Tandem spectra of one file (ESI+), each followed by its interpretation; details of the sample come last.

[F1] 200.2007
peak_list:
  - [57.0700, 6, "C4H9+"]
  - [70.0650, 4, "C4H8N+"]
  - [71.0490, 6, "C4H7O+"]
  - [72.0807, 1]
  - [74.0963, 5, "C4H12N+"]
  - [81.0694, 1]
  - [88.0755, 15, "C4H10NO+"]
  - [117.9589, 1]
  - [128.1437, 1]
  - [130.1222, 1]
  - [130.1589, 25, "C8H20N+ (loss of C4H6O)"]
  - [144.1381, 15, "C8H18NO+ (loss of C4H8)"]
  - [157.8388, 1]
  - [200.2006, 100, "C12H26NO+ (precursor)"]
Call: C12H26NO+; most likely C12H25NO as [M+H]+. No structure assigned. (p = 0.99). Retention 396 s.
Ranked candidates for C12H25NO [M+H]+: N,N-dibutylbutanamide, CCCCN(CCCC)C(=O)CCC: 0.47; none of these: 0.53

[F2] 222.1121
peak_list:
  - [58.0653, 55, "C3H8N+"]
  - [59.0730, 7]
  - [60.0808, 3, "C3H10N+"]
  - [107.0489, 12, "C7H7O+"]
  - [111.9681, 5]
  - [118.0411, 18, "C8H6O+•"]
  - [119.0490, 56, "C8H7O+"]
  - [129.9785, 3]
  - [135.0440, 35, "C8H7O2+ (loss of C4H9NO)"]
  - [142.8844, 3]
  - [157.9733, 7]
  - [163.0383, 22, "C9H7O3+ (loss of C3H9N)"]
  - [178.1221, 30, "C11H16NO+ (loss of CO2)"]
  - [222.1119, 100, "C12H16NO3+ (precursor)"]
Call: Composition C12H16NO3+; not identified further. (p = 1.00). Retention 397 s.

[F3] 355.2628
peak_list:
  - [59.0493, 31, "C3H7O+"]
  - [81.0698, 21, "C6H9+"]
  - [87.0438, 12, "C4H7O2+"]
  - [95.0854, 13, "C7H11+"]
  - [103.0752, 62, "C5H11O2+"]
  - [105.0696, 14, "C8H9+"]
  - [107.0854, 19, "C8H11+"]
  - [119.0854, 12, "C9H11+"]
  - [133.1009, 14, "C10H13+"]
  - [145.1010, 33, "C11H13+"]
  - [149.1321, 12, "C11H17+"]
  - [159.1166, 11, "C12H15+"]
  - [309.2566, 23, "C23H33+ (loss of CH2O2)"]
  - [355.2617, 100, "C24H35O2+ (precursor)"]
Call: Composition C24H35O2+; not identified further. Likely class: Steroids and steroid derivatives. Possibly formed in the source. (p = 1.00). Retention 398 s.

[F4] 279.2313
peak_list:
  - [55.0544, 19, "C4H7+"]
  - [67.0542, 77, "C5H7+"]
  - [69.0698, 24, "C5H9+"]
  - [79.0541, 21, "C6H7+"]
  - [81.0698, 100, "C6H9+"]
  - [83.0853, 10, "C6H11+"]
  - [93.0698, 23, "C7H9+"]
  - [95.0854, 81, "C7H11+"]
  - [107.0857, 15, "C8H11+"]
  - [109.1011, 34, "C8H13+"]
  - [121.1012, 19, "C9H13+"]
  - [123.1167, 17, "C9H15+"]
  - [261.2209, 19, "C18H29O+ (loss of H2O)"]
  - [279.2312, 75, "C18H31O2+ (precursor)"]
Call: Composition C18H31O2+; not identified further. (p = 1.00). Retention 398 s.

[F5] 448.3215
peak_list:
  - [75.0262, 100, "C3H7S+"]
  - [81.0699, 9, "C6H9+"]
  - [92.0527, 19, "C3H10NS+"]
  - [93.0697, 7, "C7H9+"]
  - [95.0852, 7, "C7H11+"]
  - [107.0853, 12, "C8H11+"]
  - [119.0854, 11, "C9H11+"]
  - [121.1010, 7, "C9H13+"]
  - [133.1011, 8, "C10H13+"]
  - [147.1163, 6, "C11H15+"]
  - [201.1636, 7, "C15H21+"]
  - [321.2565, 7, "C24H33+"]
  - [430.3124, 57, "C27H44NOS+ (loss of H2O)"]
  - [448.3278, 11, "C27H46NO2S+ (precursor)"]
Call: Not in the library, but it fragments like a known compound (CSCCNC1CCC2(C)C(C1)CC(O)C1C2CC(O)C2(C)C(C(C)CCC(=O)O)CCC12) offset by -34.0055 = -H2O2. (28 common, 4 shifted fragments) Ion C27H46NO2S+, neutral C27H45NO2S. Suggests H2O2 fewer. The scaffold is a hypothesis. Retention 398 s.

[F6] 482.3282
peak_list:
  - [75.0262, 100, "C3H7S+"]
  - [92.0527, 19, "C3H10NS+"]
  - [105.0696, 9, "C8H9+"]
  - [107.0855, 10, "C8H11+"]
  - [119.0854, 8, "C9H11+"]
  - [133.1011, 7, "C10H13+"]
  - [145.1011, 8, "C11H13+"]
  - [159.1168, 9, "C12H15+"]
  - [209.1310, 9]
  - [213.1635, 8, "C16H21+"]
  - [319.2407, 10, "C24H31+"]
  - [337.2515, 17, "C24H33O+"]
  - [428.2972, 91, "C27H42NOS+ (loss of 3 H2O)"]
  - [446.3076, 24, "C27H44NO2S+ (loss of 2 H2O)"]
Call: C27H48NO4S+; most likely C27H47NO4S as [M+H]+. No structure assigned. Likely class: Steroids and steroid derivatives. (p = 0.99). Retention 399 s.
Ranked candidates for C27H47NO4S [M+H]+: CSCCNC(=O)CCC(C)C1CCC2C3C(O)CC4CC(O)CCC4(C)C3CC(O)C12C: 0.45; CSCCNC(=O)CCC(C)C1CCC2C3C(O)C(O)C4CC(O)CCC4(C)C3CCC12C: 0.14; CSCCNC(=O)CCC(C)C1C(O)CC2C3C(O)CC4CC(O)CCC4(C)C3CCC21C (in silico): 0.03; none of these: 0.38

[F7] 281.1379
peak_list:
  - [57.0337, 19, "C3H5O+"]
  - [61.0285, 21, "C2H5O2+"]
  - [67.0542, 16, "C5H7+"]
  - [69.0335, 57, "C4H5O+"]
  - [81.0696, 12, "C6H9+"]
  - [83.0489, 18, "C5H7O+"]
  - [85.0283, 21, "C4H5O2+"]
  - [91.0388, 15, "C3H7O3+"]
  - [95.0854, 14, "C7H11+"]
  - [105.0698, 16, "C8H9+"]
  - [107.0854, 76, "C8H11+"]
  - [129.0544, 15, "C6H9O3+"]
  - [133.0648, 46, "C9H9O+"]
  - [135.0803, 100, "C9H11O+"]
Call: Composition C15H21O5+; not identified further. (p = 0.99). Retention 399 s.

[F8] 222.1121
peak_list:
  - [58.0653, 62, "C3H8N+"]
  - [59.0730, 12]
  - [60.0808, 4, "C3H10N+"]
  - [107.0490, 15, "C7H7O+"]
  - [111.9683, 6]
  - [118.0413, 20, "C8H6O+•"]
  - [119.0490, 46, "C8H7O+"]
  - [135.0439, 40, "C8H7O2+ (loss of C4H9NO)"]
  - [151.9422, 3]
  - [151.9883, 3]
  - [157.9736, 7]
  - [163.0386, 21, "C9H7O3+ (loss of C3H9N)"]
  - [178.1225, 37, "C11H16NO+ (loss of CO2)"]
  - [222.1123, 100, "C12H16NO3+ (precursor)"]
Call: Composition C12H16NO3+; not identified further. (p = 1.00). Retention 401 s.

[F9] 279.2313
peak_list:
  - [55.0544, 19, "C4H7+"]
  - [67.0542, 92, "C5H7+"]
  - [69.0698, 21, "C5H9+"]
  - [79.0541, 23, "C6H7+"]
  - [81.0697, 100, "C6H9+"]
  - [83.0853, 11, "C6H11+"]
  - [93.0698, 25, "C7H9+"]
  - [95.0854, 86, "C7H11+"]
  - [107.0854, 20, "C8H11+"]
  - [109.1010, 36, "C8H13+"]
  - [121.1010, 19, "C9H13+"]
  - [123.1166, 22, "C9H15+"]
  - [261.2206, 19, "C18H29O+ (loss of H2O)"]
  - [279.2313, 85, "C18H31O2+ (precursor)"]
Call: Composition C18H31O2+; not identified further. Likely class: Fatty Acyls. (p = 1.00). Retention 402 s.

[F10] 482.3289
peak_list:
  - [75.0262, 100, "C3H7S+"]
  - [81.0697, 8, "C6H9+"]
  - [92.0527, 19, "C3H10NS+"]
  - [95.0856, 9, "C7H11+"]
  - [105.0699, 8, "C8H9+"]
  - [107.0853, 9, "C8H11+"]
  - [184.0733, 30]
  - [209.1322, 11, "C16H17+"]
  - [213.1626, 8, "C16H21+"]
  - [227.1433, 9, "C16H19O+"]
  - [319.2415, 10, "C24H31+"]
  - [337.2516, 22, "C24H33O+"]
  - [428.2971, 95]
  - [446.3080, 24, "C27H44NO2S+ (loss of 2 H2O)"]
Call: Level 3: C27H47NO4S | [M+H]+ | CSCCNC1CCC2(C)C(C1)CC(O)C1C2CC(O)C2(C)C(C(C)CCC(=O)O)CCC12 or isomer. Retention 403 s.

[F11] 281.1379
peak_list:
  - [55.0544, 13, "C4H7+"]
  - [57.0336, 22, "C3H5O+"]
  - [61.0285, 18, "C2H5O2+"]
  - [67.0542, 14, "C5H7+"]
  - [69.0335, 60, "C4H5O+"]
  - [81.0696, 19, "C6H9+"]
  - [83.0490, 22, "C5H7O+"]
  - [85.0284, 27, "C4H5O2+"]
  - [95.0853, 21, "C7H11+"]
  - [107.0854, 93, "C8H11+"]
  - [111.0439, 15, "C6H7O2+"]
  - [129.0544, 12, "C6H9O3+"]
  - [133.0645, 45, "C9H9O+"]
  - [135.0803, 100, "C9H11O+"]
Call: Composition C15H21O5+; not identified further. (p = 0.99). Retention 403 s.

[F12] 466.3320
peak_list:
  - [75.0262, 100, "C3H7S+"]
  - [81.0697, 12, "C6H9+"]
  - [92.0526, 14, "C3H10NS+"]
  - [93.0697, 8, "C7H9+"]
  - [95.0853, 11, "C7H11+"]
  - [107.0853, 10, "C8H11+"]
  - [121.1011, 8, "C9H13+"]
  - [133.1009, 9, "C10H13+"]
  - [147.1168, 8, "C11H15+"]
  - [159.1165, 7, "C12H15+"]
  - [339.2659, 8]
  - [413.3021, 14]
  - [430.3126, 70, "C27H44NOS+ (loss of 2 H2O)"]
  - [448.3227, 15, "C27H46NO2S+ (loss of H2O)"]
Call: C27H48NO3S+; most likely C27H47NO3S as [M+H]+. No structure assigned. Likely class: Steroids and steroid derivatives. (p = 0.85). Retention 403 s.
Ranked candidates for C27H47NO3S [M+H]+: CSCCNC(=O)CCC(C)C1CCC2C3CCC4CC(O)CCC4(C)C3CC(O)C12C: 0.16; CSCCNC(=O)CCC(C)C1CCC2C3C(O)CC4CC(O)CCC4(C)C3CCC12C: 0.11; CSCCNC(=O)CCC(C)C1CCC2C3CC(O)C4CC(O)CCC4(C)C3CCC12C (in silico): 0.03; none of these: 0.70

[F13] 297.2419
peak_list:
  - [55.0544, 24, "C4H7+"]
  - [67.0542, 72, "C5H7+"]
  - [69.0698, 36, "C5H9+"]
  - [79.0541, 25, "C6H7+"]
  - [81.0697, 100, "C6H9+"]
  - [93.0698, 36, "C7H9+"]
  - [95.0854, 85, "C7H11+"]
  - [107.0855, 21, "C8H11+"]
  - [109.1010, 50, "C8H13+"]
  - [123.1167, 23, "C9H15+"]
  - [135.1166, 19, "C10H15+"]
  - [261.2213, 24, "C18H29O+ (loss of 2 H2O)"]
  - [279.2314, 85, "C18H31O2+ (loss of H2O)"]
  - [297.2415, 28, "C18H33O3+ (precursor)"]
Call: [M+H]+ of FA 18:2;O, C18H32O3; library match, given at the level the spectrum supports. Only the carbons, unsaturation and extra oxygens of the chain are known. Class: fatty acid. Retention 404 s.

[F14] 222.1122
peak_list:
  - [58.0653, 58, "C3H8N+"]
  - [59.0730, 6]
  - [88.9520, 3]
  - [91.0602, 5]
  - [91.0657, 13]
  - [107.0491, 12, "C7H7O+"]
  - [111.9684, 6]
  - [118.0410, 15, "C8H6O+•"]
  - [119.0489, 50, "C8H7O+"]
  - [135.0437, 35, "C8H7O2+ (loss of C4H9NO)"]
  - [157.9731, 5]
  - [163.0384, 19, "C9H7O3+ (loss of C3H9N)"]
  - [178.1223, 37, "C11H16NO+ (loss of CO2)"]
  - [222.1121, 100, "C12H16NO3+ (precursor)"]
Call: Composition C12H16NO3+; not identified further. (p = 1.00). Retention 405 s.

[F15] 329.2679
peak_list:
  - [55.0544, 12, "C4H7+"]
  - [67.0542, 34, "C5H7+"]
  - [69.0698, 26, "C5H9+"]
  - [79.0539, 13, "C6H7+"]
  - [81.0698, 54, "C6H9+"]
  - [93.0699, 22, "C7H9+"]
  - [95.0854, 49, "C7H11+"]
  - [107.0854, 11, "C8H11+"]
  - [109.1013, 24, "C8H13+"]
  - [121.1011, 17, "C9H13+"]
  - [123.1166, 12, "C9H15+"]
  - [261.2209, 22, "C18H29O+ (loss of CH8O3)"]
  - [279.2310, 100, "C18H31O2+ (loss of CH6O2)"]
  - [297.2413, 21]
Call: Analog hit: FA 18:1;O2 | [M+H]+ | delta +14.0157 | +CH2. (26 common, 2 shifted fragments) Formula C19H36O4, [M+H]+. Treat the relationship as a lead only. Retention 405 s.

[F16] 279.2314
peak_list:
  - [55.0544, 20, "C4H7+"]
  - [67.0542, 88, "C5H7+"]
  - [69.0698, 25, "C5H9+"]
  - [79.0541, 24, "C6H7+"]
  - [81.0697, 100, "C6H9+"]
  - [83.0854, 14, "C6H11+"]
  - [93.0698, 28, "C7H9+"]
  - [95.0854, 81, "C7H11+"]
  - [107.0853, 19, "C8H11+"]
  - [109.1011, 38, "C8H13+"]
  - [121.1011, 20, "C9H13+"]
  - [123.1167, 18, "C9H15+"]
  - [261.2207, 26, "C18H29O+ (loss of H2O)"]
  - [279.2312, 89, "C18H31O2+ (precursor)"]
Call: Composition C18H31O2+; not identified further. Likely class: Fatty Acyls. (p = 1.00). Retention 406 s.

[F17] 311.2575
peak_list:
  - [55.0544, 25, "C4H7+"]
  - [67.0542, 75, "C5H7+"]
  - [69.0698, 24, "C5H9+"]
  - [71.0490, 19, "C4H7O+"]
  - [79.0541, 23, "C6H7+"]
  - [81.0697, 100, "C6H9+"]
  - [93.0697, 25, "C7H9+"]
  - [95.0853, 87, "C7H11+"]
  - [107.0854, 17, "C8H11+"]
  - [109.1010, 41, "C8H13+"]
  - [121.1010, 22, "C9H13+"]
  - [123.1166, 19, "C9H15+"]
  - [261.2206, 19, "C18H29O+ (loss of CH6O2)"]
  - [279.2311, 27, "C18H31O2+ (loss of CH4O)"]
Call: Composition C19H35O3+; not identified further. Likely class: Fatty Acyls. (p = 1.00). Retention 407 s.

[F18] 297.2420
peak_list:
  - [55.0544, 28, "C4H7+"]
  - [67.0542, 74, "C5H7+"]
  - [69.0698, 36, "C5H9+"]
  - [79.0541, 25, "C6H7+"]
  - [81.0697, 95, "C6H9+"]
  - [93.0697, 30, "C7H9+"]
  - [95.0854, 82, "C7H11+"]
  - [107.0853, 22, "C8H11+"]
  - [109.1010, 43, "C8H13+"]
  - [121.1010, 19, "C9H13+"]
  - [123.1166, 19, "C9H15+"]
  - [261.2206, 25, "C18H29O+ (loss of 2 H2O)"]
  - [279.2311, 100, "C18H31O2+ (loss of H2O)"]
  - [297.2417, 42, "C18H33O3+ (precursor)"]
Call: Composition C18H33O3+; not identified further. (p = 1.00). Retention 407 s.

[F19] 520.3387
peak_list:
  - [60.0809, 6, "C3H10N+"]
  - [71.0729, 2]
  - [86.0962, 27, "C5H12N+"]
  - [104.1068, 3]
  - [124.9997, 17, "C2H6O4P+"]
  - [184.0731, 100, "C5H15NO4P+"]
  - [520.3384, 4, "C26H51NO7P+ (precursor)"]
Call: [M+H]+ of LPC 18:2, C26H50NO7P (rule-based lipid annotation). Retention 409 s.

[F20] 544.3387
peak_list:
  - [60.0809, 8, "C3H10N+"]
  - [71.0728, 2]
  - [86.0962, 33, "C5H12N+"]
  - [98.9839, 2]
  - [104.1068, 6, "C5H14NO+"]
  - [124.9997, 22, "C2H6O4P+"]
  - [184.0731, 100, "C5H15NO4P+"]
  - [544.3397, 3, "C28H51NO7P+ (precursor)"]
Call: Fragments are those of a lysophosphatidylcholine. Mass fits LPC 20:4, C28H50NO7P, as [M+H]+. Retention 409 s.

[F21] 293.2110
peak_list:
  - [55.0544, 21, "C4H7+"]
  - [67.0542, 88, "C5H7+"]
  - [69.0698, 15, "C5H9+"]
  - [79.0541, 24, "C6H7+"]
  - [81.0697, 100, "C6H9+"]
  - [83.0854, 13, "C6H11+"]
  - [93.0698, 21, "C7H9+"]
  - [95.0854, 90, "C7H11+"]
  - [107.0853, 19, "C8H11+"]
  - [109.1010, 44, "C8H13+"]
  - [121.1009, 20, "C9H13+"]
  - [123.1166, 21, "C9H15+"]
  - [261.2200, 17]
  - [275.1996, 14, "C18H27O2+ (loss of H2O)"]
Call: Composition C18H29O3+; not identified further. Likely class: Fatty Acyls. (p = 1.00). Retention 409 s.

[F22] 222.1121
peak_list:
  - [58.0653, 49, "C3H8N+"]
  - [59.0731, 6]
  - [60.0809, 2, "C3H10N+"]
  - [107.0489, 11, "C7H7O+"]
  - [111.9679, 4]
  - [118.0412, 16, "C8H6O+•"]
  - [119.0490, 52, "C8H7O+"]
  - [135.0438, 32, "C8H7O2+ (loss of C4H9NO)"]
  - [146.9910, 3]
  - [157.9740, 3]
  - [163.0387, 15, "C9H7O3+ (loss of C3H9N)"]
  - [178.1226, 38, "C11H16NO+ (loss of CO2)"]
  - [222.1121, 100, "C12H16NO3+ (precursor)"]
Call: Composition C12H16NO3+; not identified further. (p = 1.00). Retention 409 s.

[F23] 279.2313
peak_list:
  - [55.0543, 23, "C4H7+"]
  - [67.0542, 96, "C5H7+"]
  - [69.0698, 31, "C5H9+"]
  - [79.0541, 24, "C6H7+"]
  - [81.0697, 100, "C6H9+"]
  - [93.0697, 32, "C7H9+"]
  - [95.0853, 94, "C7H11+"]
  - [107.0852, 18, "C8H11+"]
  - [109.1010, 38, "C8H13+"]
  - [121.1010, 25, "C9H13+"]
  - [123.1168, 19, "C9H15+"]
  - [135.1167, 15, "C10H15+"]
  - [261.2202, 23, "C18H29O+ (loss of H2O)"]
  - [279.2311, 95, "C18H31O2+ (precursor)"]
Call: Composition C18H31O2+; not identified further. Likely class: Fatty Acyls. (p = 1.00). Retention 410 s.

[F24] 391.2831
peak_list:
  - [81.0697, 31, "C6H9+"]
  - [95.0852, 28, "C7H11+"]
  - [105.0697, 19, "C8H9+"]
  - [107.0854, 22, "C8H11+"]
  - [109.1008, 23, "C8H13+"]
  - [119.0854, 20, "C9H11+"]
  - [145.1011, 62, "C11H13+"]
  - [149.1322, 26, "C11H17+"]
  - [159.1167, 19, "C12H15+"]
  - [201.1631, 18, "C15H21+"]
  - [309.2572, 100, "C23H33+ (loss of CH6O4)"]
  - [337.2522, 35, "C24H33O+ (loss of 3 H2O)"]
  - [355.2620, 88, "C24H35O2+ (loss of 2 H2O)"]
  - [373.2721, 48]
Call: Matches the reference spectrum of 12-Ketolithocholic acid. Formula C24H38O4, ion [M+H]+, structure CC(CCC(=O)O)C1CCC2C3CCC4CC(O)CCC4(C)C3CC(=O)C12C. Retention 410 s.

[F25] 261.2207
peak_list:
  - [67.0542, 21, "C5H7+"]
  - [79.0540, 20, "C6H7+"]
  - [81.0698, 28, "C6H9+"]
  - [93.0698, 30, "C7H9+"]
  - [95.0855, 25, "C7H11+"]
  - [107.0852, 20, "C8H11+"]
  - [119.0853, 11, "C9H11+"]
  - [121.1008, 33, "C9H13+"]
  - [131.0851, 15, "C10H11+"]
  - [135.1164, 12, "C10H15+"]
  - [147.1167, 19, "C11H15+"]
  - [161.1324, 13, "C12H17+"]
  - [243.2107, 25, "C18H27+ (loss of H2O)"]
  - [261.2205, 100, "C18H29O+ (precursor)"]
Call: Composition C18H29O+; not identified further. (p = 1.00). Retention 411 s.

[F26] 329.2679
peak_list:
  - [55.0544, 24, "C4H7+"]
  - [67.0542, 73, "C5H7+"]
  - [69.0698, 29, "C5H9+"]
  - [79.0541, 20, "C6H7+"]
  - [81.0697, 100, "C6H9+"]
  - [83.0853, 17, "C6H11+"]
  - [93.0697, 24, "C7H9+"]
  - [95.0854, 85, "C7H11+"]
  - [107.0853, 23, "C8H11+"]
  - [109.1010, 52, "C8H13+"]
  - [121.1010, 22, "C9H13+"]
  - [123.1166, 24, "C9H15+"]
  - [261.2208, 28, "C18H29O+ (loss of CH8O3)"]
  - [279.2311, 83, "C18H31O2+ (loss of CH6O2)"]
Call: Composition C19H37O4+; not identified further. (p = 1.00). Retention 412 s.

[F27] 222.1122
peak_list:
  - [58.0653, 51, "C3H8N+"]
  - [59.0730, 8]
  - [91.0598, 4]
  - [91.0655, 4]
  - [107.0489, 10, "C7H7O+"]
  - [111.9679, 5]
  - [118.0413, 15, "C8H6O+•"]
  - [119.0490, 47, "C8H7O+"]
  - [135.0437, 29, "C8H7O2+ (loss of C4H9NO)"]
  - [139.9627, 4]
  - [157.9736, 4]
  - [163.0386, 17, "C9H7O3+ (loss of C3H9N)"]
  - [178.1223, 30, "C11H16NO+ (loss of CO2)"]
  - [222.1119, 100, "C12H16NO3+ (precursor)"]
Call: Composition C12H16NO3+; not identified further. (p = 1.00). Retention 413 s.

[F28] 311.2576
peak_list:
  - [55.0544, 22, "C4H7+"]
  - [67.0542, 67, "C5H7+"]
  - [69.0698, 23, "C5H9+"]
  - [79.0540, 24, "C6H7+"]
  - [81.0697, 100, "C6H9+"]
  - [83.0853, 16, "C6H11+"]
  - [93.0698, 23, "C7H9+"]
  - [95.0854, 86, "C7H11+"]
  - [107.0852, 16, "C8H11+"]
  - [109.1011, 38, "C8H13+"]
  - [121.1010, 22, "C9H13+"]
  - [123.1164, 18, "C9H15+"]
  - [261.2207, 19, "C18H29O+ (loss of CH6O2)"]
  - [279.2308, 26, "C18H31O2+ (loss of CH4O)"]
Call: Composition C19H35O3+; not identified further. Likely class: Fatty Acyls. (p = 1.00). Retention 414 s.

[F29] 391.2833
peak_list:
  - [81.0698, 24, "C6H9+"]
  - [93.0698, 20, "C7H9+"]
  - [105.0699, 27, "C8H9+"]
  - [107.0854, 23, "C8H11+"]
  - [109.1010, 18, "C8H13+"]
  - [119.0853, 15, "C9H11+"]
  - [145.1010, 71, "C11H13+"]
  - [147.1167, 15, "C11H15+"]
  - [149.1322, 22, "C11H17+"]
  - [199.1475, 23, "C15H19+"]
  - [309.2570, 100, "C23H33+ (loss of CH6O4)"]
  - [337.2523, 28, "C24H33O+ (loss of 3 H2O)"]
  - [355.2625, 98, "C24H35O2+ (loss of 2 H2O)"]
  - [373.2722, 50]
Call: [M+H]+ of 12-Ketolithocholic acid (C24H38O4); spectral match. CC(CCC(=O)O)C1CCC2C3CCC4CC(O)CCC4(C)C3CC(=O)C12C. Compound class: Lipids and lipid-like molecules / Steroids and steroid derivatives. Retention 414 s.

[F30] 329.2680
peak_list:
  - [55.0544, 24, "C4H7+"]
  - [67.0542, 70, "C5H7+"]
  - [69.0698, 28, "C5H9+"]
  - [79.0541, 29, "C6H7+"]
  - [81.0698, 100, "C6H9+"]
  - [83.0854, 19, "C6H11+"]
  - [93.0698, 26, "C7H9+"]
  - [95.0854, 85, "C7H11+"]
  - [107.0855, 20, "C8H11+"]
  - [109.1011, 47, "C8H13+"]
  - [121.1010, 23, "C9H13+"]
  - [123.1164, 20, "C9H15+"]
  - [261.2207, 19, "C18H29O+ (loss of CH8O3)"]
  - [279.2313, 76, "C18H31O2+ (loss of CH6O2)"]
Call: C19H37O4+; most likely C19H36O4 as [M+H]+. No structure assigned. (p = 0.87). Retention 416 s.

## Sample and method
Sample origin: Mus musculus
Acquired on: Q Exactive
Preparation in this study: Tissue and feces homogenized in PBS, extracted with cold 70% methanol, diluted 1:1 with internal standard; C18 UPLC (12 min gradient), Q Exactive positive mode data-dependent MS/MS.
Genotype: Baat knockout
Material: feces
Extract: 70% methanol
Title: BAAT knockout mouse metabolome
